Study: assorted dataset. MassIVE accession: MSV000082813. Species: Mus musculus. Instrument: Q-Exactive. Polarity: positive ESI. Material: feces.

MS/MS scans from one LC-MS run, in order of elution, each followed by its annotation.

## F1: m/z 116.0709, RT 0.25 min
55.0547(0.043) C4H7+;70.0655(1.000) C4H8N+;71.0688(0.044);72.0811(0.338) C4H10N+;101.0599(0.031);116.0709(0.264) C5H10NO2+ (precursor)
Identity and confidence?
The ion is C5H10NO2+. Class: Carboxylic acids and derivatives. May be an in-source fragment. (p = 1.00)

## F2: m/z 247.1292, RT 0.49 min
55.0548(0.032);70.0655(0.181);72.0811(1.000) C4H10N+;73.0845(0.048);75.0266(0.047);84.0446(0.431) C4H6NO+;84.0809(0.074);86.0966(0.279) C5H12N+;87.0999(0.021);102.0551(0.036) C4H8NO2+;103.0214(0.034);110.0716(0.039);118.0866(0.728) C5H12NO2+;119.0900(0.043);120.0482(0.098);120.0812(0.062);129.0663(0.035);129.1027(0.044);130.0504(0.162) C5H8NO3+;143.1184(0.032);148.0609(0.047);156.1022(0.038) C8H14NO2+;183.1135(0.051);184.0975(0.222) C9H14NO3+;229.1186(0.032) C10H17N2O4+;230.1027(0.131) C10H16NO5+;231.0803(0.021);247.1294(0.138) C10H19N2O5+ (precursor)
Identity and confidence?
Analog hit: gamma-Glutamylleucine | CC(C)CC(N=C(O)CCC(N)C(=O)O)C(=O)O | [M+H]+ | delta -14.0157 | -CH2. Ion C10H19N2O5+, neutral C10H18N2O5. The link is tentative.

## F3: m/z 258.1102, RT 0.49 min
60.0812(0.027) C3H10N+;70.0655(0.023);72.0811(0.079);84.0446(0.022);84.0809(0.056);86.0966(0.221) C5H12N+;104.1072(1.000) C5H14NO+;105.1105(0.058);125.0003(0.105) C2H6O4P+;129.1026(0.023);130.0867(0.022);147.1133(0.021);172.9527(0.030);184.0739(0.070) C5H15NO4P+;258.1103(0.156) C8H21NO6P+ (precursor)
What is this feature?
[M]+, C8H21NO6P, C[N+](C)(C)CCOP(=O)(O)OCC(O)CO, Glycero-3-phosphocholine [level 2]. (Lipids and lipid-like molecules > Glycerophospholipids)

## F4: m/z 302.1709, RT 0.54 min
60.0449(0.114) C2H6NO+;70.0655(1.000) C4H8N+;72.0811(0.301) C4H10N+;74.0603(0.062) C3H8NO+;84.0446(0.058) C4H6NO+;86.0966(0.970) C5H12N+;110.0716(0.160) C5H8N3+;116.0710(0.387) C5H10NO2+;118.0866(0.091) C5H12NO2+;120.0812(0.090) C8H10N+;127.0507(0.071) C5H7N2O2+;129.1026(0.059) C6H13N2O+;137.0464(0.174);143.1184(0.470) C7H15N2O+;157.0974(0.532) C7H13N2O2+;157.1337(0.345) C8H17N2O+;159.1130(0.192) C7H15N2O2+;166.0866(0.081) C9H12NO2+;171.1131(0.110) C8H15N2O2+;183.1133(0.057) C9H15N2O2+;185.0927(0.352) C8H13N2O3+;185.1291(0.098) C9H17N2O2+;187.1447(0.291) C9H19N2O2+;201.1241(0.074) C9H17N2O3+;215.1393(0.691) C10H19N2O3+;216.1429(0.066);240.1346(0.077) C11H18N3O3+;302.1713(0.168) C13H24N3O5+ (precursor)
Identity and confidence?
C13H24N3O5+; most likely C13H23N3O5 as [M+H]+. No structure assigned. Class: Carboxylic acids and derivatives. (p = 0.92).
Possible structures for C13H23N3O5 [M+H]+ (probability): Ser-Pro-Val, CC(C)C(NC(=O)C1CCCN1C(=O)C(N)CO)C(=O)O: 15%; Ser-Val-Pro, CC(C)C(NC(=O)C(N)CO)C(=O)N1CCCC1C(=O)O: 10%; Pro-Ser-Val, CC(C)C(NC(=O)C(CO)NC(=O)C1CCCN1)C(=O)O: 7%; other: 68%

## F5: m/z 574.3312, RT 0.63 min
60.0561(0.080);70.0655(0.485) C4H8N+;72.0812(0.125) C4H10N+;74.0604(0.151) C3H8NO+;84.0447(0.063) C4H6NO+;86.0966(0.405) C5H12N+;87.0554(0.301) C3H7N2O+;101.0712(0.165) C4H9N2O+;112.0873(0.169) C5H10N3+;113.0712(0.070) C5H9N2O+;114.0665(0.083) C4H8N3O+;116.0710(0.208) C5H10NO2+;141.0665(0.089) C6H9N2O2+;143.1184(0.150) C7H15N2O+;158.0927(0.481) C6H12N3O2+;175.1195(0.435) C6H15N4O2+;186.0879(0.191) C7H12N3O3+;187.1448(1.000) C9H19N2O2+;188.1485(0.090);215.1393(0.501) C10H19N2O3+;228.1349(0.066) C10H18N3O3+;229.1298(0.113) C9H17N4O3+;231.1341(0.085) C10H19N2O4+;246.1561(0.088) C9H20N5O3+;326.1468(0.062) C13H20N5O5+;329.1835(0.076) C14H25N4O5+;343.1725(0.131) C13H23N6O5+;574.3314(0.883) C23H44N9O8+ (precursor)
What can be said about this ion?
C23H44N9O8+; most likely C23H43N9O8 as [M+H]+. No structure assigned. Class: Polypeptides. (p = 0.99).
Possible structures for C23H43N9O8 [M+H]+ (probability): CC(C)CC(NC(=O)C(N)C(C)O)C(=O)NC(CC(N)=O)C(=O)NC(C)C(=O)NC(CCCNC(=N)N)C(=O)O (in silico): 13%; other: 87%

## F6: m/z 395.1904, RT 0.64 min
70.0655(0.033) C4H8N+;72.0811(0.015);116.0709(0.022);120.0812(0.052) C8H10N+;136.0763(0.039) C8H10NO+;138.0531(0.057) C5H9NNaO2+;169.0586(0.038) C5H10N2NaO3+;181.0589(0.031) C6H10N2NaO3+;199.0697(0.242) C6H12N2NaO4+;200.0733(0.018);207.0746(0.016);237.1212(0.053) C10H18N2NaO3+;266.1114(0.102) C10H17N3NaO4+;267.1147(0.015);278.1114(0.048) C11H17N3NaO4+;294.1427(0.016);296.1220(0.611) C11H19N3NaO5+;297.1256(0.081);306.1429(0.016);365.1800(0.046) C15H26N4NaO5+;377.1800(0.030) C16H26N4NaO5+;395.1905(1.000) C16H28N4NaO6+ (precursor)
Annotation?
C16H28N4NaO6+; most likely C16H28N4O6 as [M+Na]+. No structure assigned. Class: Polypeptides. (p = 0.96).
Possible structures for C16H28N4O6 [M+Na]+ (probability): CC(N)C(=O)NC(CO)C(=O)N1CCCC1C(=O)NC(C(=O)O)C(C)C (in silico): 21%; other: 79%

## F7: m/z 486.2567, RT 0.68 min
70.0655(0.688) C4H8N+;71.0688(0.027);72.0811(0.037);86.0967(0.536) C5H12N+;87.0999(0.030);110.0716(0.044) C5H8N3+;116.0710(0.031);129.1028(0.034);131.1185(0.215) C6H15N2O+;148.0610(0.032);208.0975(0.054) C11H14NO3+;215.1397(0.023);225.1238(0.064) C11H17N2O3+;242.1504(0.114) C11H20N3O3+;245.1137(1.000) C10H17N2O5+;246.1174(0.121);255.1318(0.031)
What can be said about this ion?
The ion is C21H36N5O8+. (p = 1.00)

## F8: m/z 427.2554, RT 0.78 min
70.0655(0.376) C4H8N+;72.0812(0.034);84.0810(0.030);86.0967(1.000) C5H12N+;87.1000(0.033);110.0718(0.057) C5H8N3+;116.0711(0.946) C5H10NO2+;117.0744(0.064);118.0866(0.031);129.1027(0.065) C6H13N2O+;147.1131(0.039);157.1338(0.030);187.1087(0.114) C8H15N2O3+;197.1043(0.031);214.1304(0.027);229.1552(0.923) C11H21N2O3+;230.1589(0.109);231.1707(0.234) C11H23N2O3+;244.1660(0.121) C11H22N3O3+
Which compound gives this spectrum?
C20H35N4O6+; most likely C20H34N4O6 as [M+H]+. No structure assigned. (p = 0.93)

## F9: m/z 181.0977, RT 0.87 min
56.9653(0.021);72.9375(0.150);90.9479(0.066);110.0968(0.074) C7H12N+;111.9687(0.027);113.9641(0.298);119.0496(0.037);123.0445(0.067) C7H7O2+;131.9748(0.123);136.0764(0.194) C8H10NO+;138.0920(1.000) C8H12NO+;139.0872(0.020);139.0952(0.086);141.9591(0.089);147.0446(0.036);148.9774(0.029);159.9694(0.099);164.0708(0.125) C9H10NO2+;165.0550(0.094);181.0977(0.030) C9H13N2O2+ (precursor)
Identity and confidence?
The ion is C9H13N2O2+. (p = 0.92)

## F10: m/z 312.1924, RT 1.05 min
56.0500(0.072) C3H6N+;70.0655(1.000) C4H8N+;71.0689(0.029);72.0811(0.269) C4H10N+;84.0446(0.034);84.0810(0.060) C5H10N+;86.0966(0.066) C5H12N+;104.0531(0.139);110.0716(0.108) C5H8N3+;116.0711(0.511) C5H10NO2+;120.0812(0.038);129.1030(0.037);136.0764(0.067) C8H10NO+;155.0433(0.023);169.1340(0.979) C9H17N2O+;170.1373(0.093);171.1496(0.091) C9H19N2O+;182.0820(0.028);192.9120(0.022);197.1294(0.485) C10H17N2O2+;198.1327(0.061);199.0699(0.068);199.1451(0.043) C10H19N2O2+;213.1241(0.152) C10H17N2O3+;215.1397(0.044) C10H19N2O3+;248.9010(0.047);266.9119(0.022);312.1919(0.046) C15H26N3O4+ (precursor)
Annotation?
C15H26N3O4+; most likely C15H25N3O4 as [M+H]+. No structure assigned. (p = 0.96).
Possible structures for C15H25N3O4 [M+H]+ (probability): Pro-Val-Pro, CC(C)C(NC(=O)C1CCCN1)C(=O)N1CCCC1C(=O)O: 30%; Val-pro-pro, CC(C)C(N)C(=O)N1CCCC1C(=O)N1CCCC1C(=O)O: 12%; other: 58%

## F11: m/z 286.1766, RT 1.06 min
70.0656(0.761) C4H8N+;71.0689(0.034);72.0812(0.104) C4H10N+;86.0966(0.178) C5H12N+;116.0710(0.118) C5H10NO2+;127.0872(1.000) C6H11N2O+;128.0712(0.032);128.0904(0.077);143.1185(0.133);155.0820(0.558) C7H11N2O2+;156.0851(0.046);171.1133(0.037);173.0925(0.022) C7H13N2O3+;175.1196(0.091);229.1551(0.178) C11H21N2O3+;230.1585(0.021);240.1709(0.021);269.1500(0.034);286.1767(0.077) C13H24N3O4+ (precursor)
What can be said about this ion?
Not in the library, but it fragments like diprotin A (CCC(C)C(N)C(=O)N1CCCC1C(=O)NC(C(=O)O)C(C)CC) offset by -56.0626 = -C4H8. That gives C13H23N3O4 ([M+H]+). The scaffold is a hypothesis.

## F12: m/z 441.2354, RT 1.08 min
70.0655(1.000) C4H8N+;71.0688(0.048);72.0812(0.087) C4H10N+;84.0446(0.052) C4H6NO+;86.0967(0.068) C5H12N+;116.0710(0.321) C5H10NO2+;117.0743(0.020);169.1339(0.867) C9H17N2O+;170.1372(0.095);181.0979(0.030);197.1294(0.505) C10H17N2O2+;198.1332(0.048);201.1242(0.037);209.0924(0.040);213.0875(0.030);213.1238(0.080) C10H17N2O3+;214.1286(0.021);215.1393(0.045) C10H19N2O3+;227.1030(0.709) C10H15N2O4+;228.1068(0.063);229.1187(0.051) C10H17N2O4+;230.1138(0.255) C9H16N3O4+;245.1136(0.068) C10H17N2O5+;298.1766(0.023);326.1715(0.360) C15H24N3O5+;327.1747(0.067);441.2355(0.119) C20H33N4O7+ (precursor)
Identity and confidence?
C20H33N4O7+; most likely C20H32N4O7 as [M+H]+. No structure assigned. Class: Polypeptides. (p = 0.97).
Possible structures for C20H32N4O7 [M+H]+ (probability): CC(C)C(NC(=O)C1CCCN1)C(=O)NC(CCC(=O)O)C(=O)N1CCCC1C(=O)O (in silico): 22%; other: 78%

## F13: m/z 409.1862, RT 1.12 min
70.0655(0.045) C4H8N+;72.0811(0.026);84.0810(0.035);86.0966(0.158) C5H12N+;120.0812(0.063) C8H10N+;129.1027(0.026);136.0763(0.220) C8H10NO+;144.0811(0.021);146.0605(0.195) C9H8NO+;159.0918(0.026);179.0343(0.037);188.0713(1.000) C11H10NO2+;189.0746(0.122);205.0977(0.299) C11H13N2O2+;206.1011(0.051);249.1598(0.086) C14H21N2O2+
What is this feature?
The ion is C22H25N4O4+. (p = 0.98).
Possible structures (probability): Tryptophan, NC(Cc1c[nH]c2ccccc12)C(=O)O as [2M+H]+: 30%; NCC(=O)NC(Cc1ccccc1)C(=O)NC(Cc1c[nH]c2ccccc12)C(=O)O as [M+H]+: 8%; other: 62%

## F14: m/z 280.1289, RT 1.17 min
70.0655(0.073) C4H8N+;72.0811(0.068) C4H10N+;84.0809(0.060) C5H10N+;86.0966(0.215) C5H12N+;87.0555(0.157) C3H7N2O+;88.0394(0.042) C3H6NO2+;104.1072(0.109) C5H14NO+;115.0506(0.107) C4H7N2O2+;116.0710(0.085) C5H10NO2+;120.0812(1.000) C8H10N+;121.0846(0.079);129.1027(0.050) C6H13N2O+;136.0764(0.111) C8H10NO+;144.0480(0.030);149.0237(0.031);155.0342(0.033);157.0134(0.036);157.0497(0.057) C7H9O4+;160.0792(0.236);166.0866(0.635) C9H12NO2+;167.0898(0.063);175.0871(0.036);177.1028(0.069) C10H13N2O+;183.0293(0.038);221.0187(0.146);223.1080(0.075) C11H15N2O3+;229.0710(0.130);235.1079(0.047) C12H15N2O3+
What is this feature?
C13H18N3O4+; most likely C13H17N3O4 as [M+H]+. No structure assigned. Class: Carboxylic acids and derivatives. (p = 0.97).
Possible structures for C13H17N3O4 [M+H]+ (probability): Gly-Gly-Phe, NCC(=O)NCC(=O)NC(Cc1ccccc1)C(=O)O: 24%; other: 76%

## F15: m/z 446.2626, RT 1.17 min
70.0655(0.204) C4H8N+;72.0811(1.000) C4H10N+;74.0604(0.093) C3H8NO+;84.0446(0.089) C4H6NO+;86.0966(0.926) C5H12N+;87.0555(0.077) C3H7N2O+;87.1000(0.063);101.0711(0.079) C4H9N2O+;102.0552(0.093) C4H8NO2+;132.1023(0.087) C6H14NO2+;133.0613(0.569) C4H9N2O3+;142.1231(0.097) C8H16NO+;173.0926(0.086) C7H13N2O3+;173.1290(0.291) C8H17N2O2+;183.1135(0.101) C9H15N2O2+;187.1085(0.068) C8H15N2O3+;187.1447(0.171) C9H19N2O2+;197.1292(0.389) C10H17N2O2+;201.0882(0.078) C8H13N2O4+;201.1242(0.271) C9H17N2O3+;203.1034(0.112) C8H15N2O4+;215.1026(0.111) C9H15N2O4+;215.1392(0.213) C10H19N2O3+;219.1345(0.126) C9H19N2O4+;229.1187(0.119) C10H17N2O4+;232.1295(0.438) C9H18N3O4+;246.1451(0.092) C10H20N3O4+;296.1972(0.198) C15H26N3O3+
Best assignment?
C19H36N5O7+; most likely C19H35N5O7 as [M+H]+. No structure assigned. (p = 0.98).
Possible structures for C19H35N5O7 [M+H]+ (probability): CC(C)CC(N)C(=O)NC(C(=O)NC(C(=O)NC(CC(N)=O)C(=O)O)C(C)C)C(C)O (in silico): 8%; CCC(C)C(N)C(=O)NC(C(=O)NC(C(=O)NC(CC(N)=O)C(=O)O)C(C)C)C(C)O (in silico): 3%; other: 89%

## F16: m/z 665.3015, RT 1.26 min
60.0449(0.177) C2H6NO+;84.0446(0.098) C4H6NO+;86.0966(0.631) C5H12N+;102.0552(0.270) C4H8NO2+;126.0554(0.182) C6H8NO2+;154.0503(0.198) C7H8NO3+;155.1183(0.036);171.0768(0.338) C7H11N2O3+;173.1290(0.291) C8H17N2O2+;181.0616(0.124) C8H9N2O3+;189.0876(0.853) C7H13N2O4+;190.0913(0.067);199.0721(0.269) C8H11N2O4+;201.1242(0.098) C9H17N2O3+;215.1393(0.054) C10H19N2O3+;217.0822(1.000) C8H13N2O5+;218.0857(0.096);233.1499(0.065) C10H21N2O4+;241.0823(0.084) C10H13N2O5+;259.0927(0.036);312.1558(0.034);328.1149(0.109) C13H18N3O7+;346.1247(0.164);415.1465(0.244);416.1498(0.034);433.1570(0.091);500.2366(0.054);528.2323(0.087) C22H34N5O10+
What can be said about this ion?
C26H45N6O14+; most likely C26H44N6O14 as [M+H]+. No structure assigned. Class: Polypeptides. (p = 0.96)

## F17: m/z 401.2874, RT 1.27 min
60.0561(0.083);70.0655(0.923) C4H8N+;72.0811(1.000) C4H10N+;84.0446(0.102) C4H6NO+;84.0810(0.065) C5H10N+;86.0966(0.725) C5H12N+;102.0551(0.096);110.0717(0.064) C5H8N3+;116.0710(0.147) C5H10NO2+;141.0665(0.065) C6H9N2O2+;156.1135(0.071) C7H14N3O+;158.0926(0.185) C6H12N3O2+;159.0765(0.085) C6H11N2O3+;173.0927(0.076) C7H13N2O3+;175.1194(0.641) C6H15N4O2+;183.1135(0.080);187.0720(0.196) C7H11N2O4+;187.1083(0.130) C8H15N2O3+;199.1813(0.178) C11H23N2O+;201.0877(0.077);201.1243(0.097);215.1394(0.863) C10H19N2O3+;216.1428(0.105);217.1550(0.128);229.1187(0.091);271.1768(0.066) C12H23N4O3+;286.1402(0.078);401.2874(0.618) C18H37N6O4+ (precursor)
Which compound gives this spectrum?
[M+H]+ of C18H36N6O4. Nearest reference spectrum leucylleucylarginine, C(C(C)C)C(NC(=O)C(N)CC(C)C)C(=O)NC(CCCN=C(N)N)C(=O)O; the fit is partial, so an isomer is as likely. Could also be leucylisoleucylarginine (CCC(C)C(NC(=O)C(N)CC(C)C)C(=O)NC(CCCN=C(N)N)C(=O)O). Compound class: Organic Polymers / Polypeptides.

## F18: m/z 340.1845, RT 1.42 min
70.0655(0.156) C4H8N+;72.0811(0.084) C4H10N+;74.0603(0.017);84.0446(0.060) C4H6NO+;84.0809(0.059) C5H10N+;86.0966(0.157) C5H12N+;101.0712(0.017);104.0531(0.019);110.0716(0.140) C5H8N3+;116.0710(0.029) C5H10NO2+;120.0812(0.043) C8H10N+;122.0716(0.030) C6H8N3+;129.1027(0.047) C6H13N2O+;136.0762(0.091) C8H10NO+;137.0799(0.014);140.0687(0.016);142.0481(0.156) C4H9NNaO3+;147.1133(0.034) C6H15N2O2+;152.0321(0.072) C5H7NNaO3+;156.0768(0.018);181.1089(0.017);197.0900(0.058) C7H14N2NaO3+;209.1041(0.017);223.1060(0.073) C9H16N2NaO3+;241.1162(0.624) C9H18N2NaO4+;242.1199(0.061);296.1584(0.034) C12H23N3NaO4+;340.1847(1.000) C14H27N3NaO5+ (precursor)
Best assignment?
C14H27N3NaO5+; most likely C14H27N3O5 as [M+Na]+. No structure assigned. (p = 0.92)

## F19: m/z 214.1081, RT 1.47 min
70.0655(0.244) C4H8N+;72.0811(0.180) C4H10N+;84.0810(0.138) C5H10N+;86.0966(0.319) C5H12N+;96.0445(0.311) C5H6NO+;97.0287(0.085) C5H5O2+;108.0809(0.082) C7H10N+;110.0604(0.220) C6H8NO+;110.0716(0.103);116.0709(0.207) C5H10NO2+;122.0604(0.521) C7H8NO+;129.1028(0.116);130.0867(0.069) C6H12NO2+;131.9303(0.084);136.0763(0.282) C8H10NO+;138.0555(0.120) C7H8NO2+;138.0919(0.177) C8H12NO+;141.0011(0.185);149.9407(0.210);154.0866(0.146) C8H12NO2+;158.0273(0.099);164.0708(0.176) C9H10NO2+;168.1022(0.626) C9H14NO2+;169.1057(0.068);170.0815(0.326) C8H12NO3+;182.0818(0.498) C9H12NO3+;196.0976(1.000) C10H14NO3+;197.1013(0.120)
Identity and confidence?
C10H16NO4+; most likely C10H15NO4 as [M+H]+. No structure assigned. (p = 0.94)

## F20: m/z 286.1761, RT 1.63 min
69.0703(0.028);70.0655(0.314) C4H8N+;72.0811(0.127) C4H10N+;74.0604(0.023) C3H8NO+;75.0556(0.072);84.0810(0.031) C5H10N+;86.0966(0.730) C5H12N+;87.0999(0.030);110.0716(0.023);116.0710(1.000) C5H10NO2+;117.0742(0.049);118.0866(0.023) C5H12NO2+;127.0871(0.106) C6H11N2O+;129.1027(0.031) C6H13N2O+;143.1184(0.729) C7H15N2O+;144.1215(0.026);155.0818(0.063) C7H11N2O2+;171.1131(0.109);229.1548(0.023);245.1864(0.054)
Annotation?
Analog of Valylproline (CC(C)C(N)C(=O)N1CCCC1C(=O)O); mass difference +71.0371, +C3H5NO. So [M+H]+ of C13H23N3O4. The link is tentative.
